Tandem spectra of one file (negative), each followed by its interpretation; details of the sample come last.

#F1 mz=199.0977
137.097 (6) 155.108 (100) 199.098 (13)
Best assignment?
Fragment formulas: 155.108 C9H15O2-, 137.097 C9H13O-. Likely formula C10H16O4 ([M-H]-, ion C10H15O4-).
Candidates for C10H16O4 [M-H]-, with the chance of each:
  2,7-dimethyloct-4-enedioic acid, CC(CC=CCC(C)C(=O)O)C(=O)O: 11%
  2,6R-Dimethyl-2E-octen-1,8-dioic acid, CC(=CCCC(C)CC(=O)O)C(=O)O: 7%
  not listed: 82%

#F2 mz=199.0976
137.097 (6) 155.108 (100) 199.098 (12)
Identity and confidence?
Likely formula C10H16O4 ([M-H]-, ion C10H15O4-).
Candidates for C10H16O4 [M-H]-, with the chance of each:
  2,7-dimethyloct-4-enedioic acid, CC(CC=CCC(C)C(=O)O)C(=O)O: 11%
  2,6R-Dimethyl-2E-octen-1,8-dioic acid, CC(=CCCC(C)CC(=O)O)C(=O)O: 7%
  not listed: 82%

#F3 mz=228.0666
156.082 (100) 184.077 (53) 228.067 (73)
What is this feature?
Likely formula C13H11NO3 ([M-H]-, ion C13H10NO3-).

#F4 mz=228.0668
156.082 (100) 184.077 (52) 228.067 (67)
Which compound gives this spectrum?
Fragment formulas: 184.077 C12H10NO-, 156.082 C11H10N-. Likely formula C13H11NO3 ([M-H]-, ion C13H10NO3-).

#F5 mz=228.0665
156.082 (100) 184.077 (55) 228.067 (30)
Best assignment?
Fragments: 184.077 C12H10NO-, 156.082 C11H10N-. Likely formula C13H11NO3 ([M-H]-, ion C13H10NO3-).

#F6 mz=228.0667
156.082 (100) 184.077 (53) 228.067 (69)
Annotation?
Assigned ions: 184.077 C12H10NO-, 156.082 C11H10N-. Likely formula C13H11NO3 ([M-H]-, ion C13H10NO3-).

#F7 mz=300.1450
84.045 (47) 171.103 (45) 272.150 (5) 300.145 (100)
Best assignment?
Composition C14H22NO6-; not identified further.

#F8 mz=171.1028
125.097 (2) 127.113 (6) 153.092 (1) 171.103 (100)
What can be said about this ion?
Composition C9H15O3-; not identified further.

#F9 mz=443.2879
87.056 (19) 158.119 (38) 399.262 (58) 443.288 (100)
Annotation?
Likely formula C21H40N4O6 ([M-H]-, ion C21H39N4O6-). Likely class: Polypeptides.

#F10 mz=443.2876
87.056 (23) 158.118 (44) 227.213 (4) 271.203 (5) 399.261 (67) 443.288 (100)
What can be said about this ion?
Main product ions: 399.261 C19H35N4O5-, 271.203 C14H27N2O3-, 158.118 C8H16NO2-, 87.056 C3H7N2O-. Likely formula C21H40N4O6 ([M-H]-, ion C21H39N4O6-).

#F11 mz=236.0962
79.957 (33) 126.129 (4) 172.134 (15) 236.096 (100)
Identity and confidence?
Likely formula C9H19NO4S ([M-H]-, ion C9H18NO4S-).
Candidates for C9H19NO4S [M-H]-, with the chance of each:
  (dibutylamino)-oxomethanesulfonic acid, CCCCN(CCCC)C(=O)S(=O)(=O)O: 11%
  not listed: 89%

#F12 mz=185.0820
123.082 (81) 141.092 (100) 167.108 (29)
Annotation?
Composition C9H13O4-; not identified further.
Candidates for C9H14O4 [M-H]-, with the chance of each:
  1,1-Cyclopentanediacetic acid, O=C(O)CC1(CC(=O)O)CCCC1: 14%
  not listed: 86%
